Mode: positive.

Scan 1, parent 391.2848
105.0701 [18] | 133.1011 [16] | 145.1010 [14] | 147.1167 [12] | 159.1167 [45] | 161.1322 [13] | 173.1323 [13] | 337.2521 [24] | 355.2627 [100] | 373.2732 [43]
Ion formula C24H39O4+; adduct and structure open. Class: Steroids and steroid derivatives. It comes off at 6.9 min.
Peak formulas, by exact mass: m/z 373.2732 C24H37O3+ loss of H2O; m/z 355.2627 C24H35O2+ loss of 2 H2O; m/z 337.2521 C24H33O+ loss of 3 H2O; m/z 173.1323 C13H17+; m/z 161.1322 C12H17+; m/z 159.1167 C12H15+; m/z 147.1167 C11H15+; m/z 145.1010 C11H13+; m/z 133.1011 C10H13+; m/z 105.0701 C8H9+

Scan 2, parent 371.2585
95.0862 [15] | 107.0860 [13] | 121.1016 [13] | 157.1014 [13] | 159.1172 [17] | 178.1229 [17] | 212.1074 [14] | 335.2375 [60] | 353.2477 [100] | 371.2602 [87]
Ion formula C24H35O3+; adduct and structure open. Class: Steroids and steroid derivatives. It comes off at 7.2 min.
Peak formulas, by exact mass: m/z 371.2602 C24H35O3+ (precursor); m/z 353.2477 C24H33O2+ loss of H2O; m/z 335.2375 C24H31O+ loss of 2 H2O; m/z 159.1172 C12H15+; m/z 157.1014 C12H13+; m/z 121.1016 C9H13+; m/z 107.0860 C8H11+; m/z 95.0862 C7H11+

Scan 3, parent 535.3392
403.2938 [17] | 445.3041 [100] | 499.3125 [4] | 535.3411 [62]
No confident match or formula. It comes off at 7.1 min.

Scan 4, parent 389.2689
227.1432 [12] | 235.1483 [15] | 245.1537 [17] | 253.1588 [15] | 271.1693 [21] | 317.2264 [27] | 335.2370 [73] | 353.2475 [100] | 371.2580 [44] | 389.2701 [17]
Ion formula C24H37O4+; adduct and structure open. Class: Steroids and steroid derivatives. It comes off at 6.8 min.
Peak formulas, by exact mass: m/z 389.2701 C24H37O4+ (precursor); m/z 371.2580 C24H35O3+ loss of H2O; m/z 353.2475 C24H33O2+ loss of 2 H2O; m/z 335.2370 C24H31O+ loss of 3 H2O; m/z 317.2264 C24H29+ loss of H8O4; m/z 271.1693 C18H23O2+; m/z 245.1537 C16H21O2+; m/z 227.1432 C16H19O+

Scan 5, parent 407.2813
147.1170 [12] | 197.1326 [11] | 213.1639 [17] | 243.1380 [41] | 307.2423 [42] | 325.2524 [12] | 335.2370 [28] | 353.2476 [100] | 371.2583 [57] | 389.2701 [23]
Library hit: 3-alpha-7-beta-12-keto; C24H38O5; [M+H]+; O=C1CC2C(C(O)CC3CC(O)CCC32C)C2CCC(C(C)CCC(=O)O)C12C. (Lipids and lipid-like molecules > Steroids and steroid derivatives). It comes off at 6.8 min.
Peak formulas, by exact mass: m/z 389.2701 C24H37O4+ loss of H2O; m/z 371.2583 C24H35O3+ loss of 2 H2O; m/z 353.2476 C24H33O2+ loss of 3 H2O; m/z 335.2370 C24H31O+ loss of H8O4; m/z 325.2524 C23H33O+ loss of CH6O4; m/z 307.2423 C23H31+; m/z 213.1639 C16H21+; m/z 197.1326 C15H17+; m/z 147.1170 C11H15+

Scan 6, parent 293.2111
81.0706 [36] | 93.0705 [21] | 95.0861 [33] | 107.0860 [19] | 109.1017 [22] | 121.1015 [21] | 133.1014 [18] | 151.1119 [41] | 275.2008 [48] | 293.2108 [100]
Ion formula C18H29O3+; adduct and structure open. Class: Fatty Acyls. It comes off at 7.3 min.
Peak formulas, by exact mass: m/z 293.2108 C18H29O3+ (precursor); m/z 275.2008 C18H27O2+ loss of H2O; m/z 151.1119 C10H15O+; m/z 133.1014 C10H13+; m/z 121.1015 C9H13+; m/z 109.1017 C8H13+; m/z 107.0860 C8H11+; m/z 95.0861 C7H11+; m/z 93.0705 C7H9+; m/z 81.0706 C6H9+

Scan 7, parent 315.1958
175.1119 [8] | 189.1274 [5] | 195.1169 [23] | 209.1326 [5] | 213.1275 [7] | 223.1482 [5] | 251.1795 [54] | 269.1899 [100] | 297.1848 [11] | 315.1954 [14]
Ion formula C20H27O3+; adduct and structure open. Class: Prenol lipids. It comes off at 6.8 min.
Peak formulas, by exact mass: m/z 315.1954 C20H27O3+ (precursor); m/z 297.1848 C20H25O2+ loss of H2O; m/z 269.1899 C19H25O+ loss of CH2O2; m/z 251.1795 C19H23+ loss of CH2O2 + H2O; m/z 223.1482 C17H19+ loss of C3H8O3; m/z 213.1275 C15H17O+; m/z 209.1326 C16H17+; m/z 195.1169 C15H15+; m/z 189.1274 C13H17O+; m/z 175.1119 C12H15O+

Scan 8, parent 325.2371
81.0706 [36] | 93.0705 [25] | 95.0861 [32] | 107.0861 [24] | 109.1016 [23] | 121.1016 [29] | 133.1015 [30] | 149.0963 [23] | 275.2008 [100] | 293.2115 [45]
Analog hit: FA 18:2;O3 | [M+H-H2O]+ | delta +14.0157 | +CH2. (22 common, 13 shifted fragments) Ion formula C19H33O4+. Probably one more CH2 (methylated form or homolog); the site is not known. The formula is firmer than the structure. It comes off at 7.3 min.
Peak formulas, by exact mass: m/z 293.2115 C18H29O3+ loss of CH4O; m/z 275.2008 C18H27O2+ loss of CH6O2; m/z 149.0963 C10H13O+; m/z 133.1015 C10H13+; m/z 121.1016 C9H13+; m/z 109.1016 C8H13+; m/z 107.0861 C8H11+; m/z 95.0861 C7H11+; m/z 93.0705 C7H9+; m/z 81.0706 C6H9+

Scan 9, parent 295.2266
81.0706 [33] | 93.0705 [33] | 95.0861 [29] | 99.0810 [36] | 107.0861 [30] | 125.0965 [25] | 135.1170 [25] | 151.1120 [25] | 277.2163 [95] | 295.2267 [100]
Ion formula C18H31O3+; adduct and structure open. It comes off at 7.2 min.
Peak formulas, by exact mass: m/z 295.2267 C18H31O3+ (precursor); m/z 277.2163 C18H29O2+ loss of H2O; m/z 151.1120 C10H15O+; m/z 135.1170 C10H15+; m/z 125.0965 C8H13O+; m/z 107.0861 C8H11+; m/z 99.0810 C6H11O+; m/z 95.0861 C7H11+; m/z 93.0705 C7H9+; m/z 81.0706 C6H9+

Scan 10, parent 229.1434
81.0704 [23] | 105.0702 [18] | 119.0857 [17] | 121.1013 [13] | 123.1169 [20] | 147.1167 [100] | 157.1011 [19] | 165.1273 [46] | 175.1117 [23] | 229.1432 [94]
C12H20O4, [M+H]+: FA 12:2;O2 or an isomer (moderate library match). The places of the oxygens and of any double bond are not determined. Compound class: fatty acid. It comes off at 7.3 min.
Peak formulas, by exact mass: m/z 229.1432 C12H21O4+ (precursor); m/z 175.1117 C12H15O+ loss of 3 H2O; m/z 165.1273 C11H17O+ loss of CH2O2 + H2O; m/z 157.1011 C12H13+ loss of H8O4; m/z 147.1167 C11H15+ loss of CH6O4; m/z 123.1169 C9H15+; m/z 121.1013 C9H13+; m/z 119.0857 C9H11+; m/z 105.0702 C8H9+; m/z 81.0704 C6H9+

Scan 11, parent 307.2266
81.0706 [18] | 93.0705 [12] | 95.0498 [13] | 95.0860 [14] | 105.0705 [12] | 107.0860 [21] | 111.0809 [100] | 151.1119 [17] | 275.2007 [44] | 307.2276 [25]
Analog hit: FA 18:2;O3 | [M+H-2H2O]+ | delta +14.0157 | +CH2. (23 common, 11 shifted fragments) That gives C19H31O3+. The link is tentative. It comes off at 7.2 min.
Peak formulas, by exact mass: m/z 307.2276 C19H31O3+ (precursor); m/z 275.2007 C18H27O2+ loss of CH4O; m/z 151.1119 C10H15O+; m/z 111.0809 C7H11O+; m/z 107.0860 C8H11+; m/z 105.0705 C8H9+; m/z 95.0860 C7H11+; m/z 95.0498 C6H7O+; m/z 93.0705 C7H9+; m/z 81.0706 C6H9+

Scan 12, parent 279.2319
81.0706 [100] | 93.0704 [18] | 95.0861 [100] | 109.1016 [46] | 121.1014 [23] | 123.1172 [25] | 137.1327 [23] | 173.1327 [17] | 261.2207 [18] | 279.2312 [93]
FA 18:3, C18H30O2, [M+H]+ (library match). Double-bond position and branching are not determined. (fatty acid). It comes off at 6.7 min.
Peak formulas, by exact mass: m/z 279.2312 C18H31O2+ (precursor); m/z 261.2207 C18H29O+ loss of H2O; m/z 137.1327 C10H17+; m/z 123.1172 C9H15+; m/z 121.1014 C9H13+; m/z 109.1016 C8H13+; m/z 95.0861 C7H11+; m/z 93.0704 C7H9+; m/z 81.0706 C6H9+

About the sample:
Species: Mus musculus
Instrument: Q Exactive
Preparation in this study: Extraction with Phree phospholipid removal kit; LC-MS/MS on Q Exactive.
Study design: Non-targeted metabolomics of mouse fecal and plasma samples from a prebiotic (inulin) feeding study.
Treatment: inulin prebiotic
Material: feces
Extract: Phree phospholipid removal kit
Dataset: Plasma and Fecal Samples
